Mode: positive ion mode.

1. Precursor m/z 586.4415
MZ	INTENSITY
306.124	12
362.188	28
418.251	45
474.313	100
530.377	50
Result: Unassigned. Elutes at 7.1 min.

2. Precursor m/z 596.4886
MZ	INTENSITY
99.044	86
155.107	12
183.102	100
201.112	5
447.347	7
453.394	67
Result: Likely formula C35H62O6 ([M+NH4]+, ion C35H66NO6+). Elutes at 7.2 min.
Fragment ions: 99.044 C5H7O2+; 155.107 C9H15O2+; 183.102 C10H15O3+; 201.112 C10H17O4+; 453.394 C28H53O4+ loss of C7H13NO2

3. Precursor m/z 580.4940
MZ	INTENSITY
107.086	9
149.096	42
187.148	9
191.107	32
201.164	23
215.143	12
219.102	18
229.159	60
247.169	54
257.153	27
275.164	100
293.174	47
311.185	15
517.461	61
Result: Likely formula C35H62O5 ([M+NH4]+, ion C35H66NO5+). Elutes at 7.1 min.
Fragment ions: 107.086 C8H11+; 149.096 C10H13O+; 187.148 C14H19+; 191.107 C12H15O2+; 201.164 C15H21+; 215.143 C15H19O+; 219.102 C13H15O3+; 229.159 C16H21O+; 247.169 C16H23O2+; 257.153 C17H21O2+; 275.164 C17H23O3+; 293.174 C17H25O4+; 311.185 C17H27O5+; 517.461 C34H61O3+ loss of CH5NO2

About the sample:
Species: Amycolatopsis
Acquired on: Q-Exactive
Preparation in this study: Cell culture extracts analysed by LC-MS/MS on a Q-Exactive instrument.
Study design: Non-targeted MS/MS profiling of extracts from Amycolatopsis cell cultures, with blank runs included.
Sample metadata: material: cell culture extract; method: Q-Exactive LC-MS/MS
Project: Amycolatopsis Extracts
Accession: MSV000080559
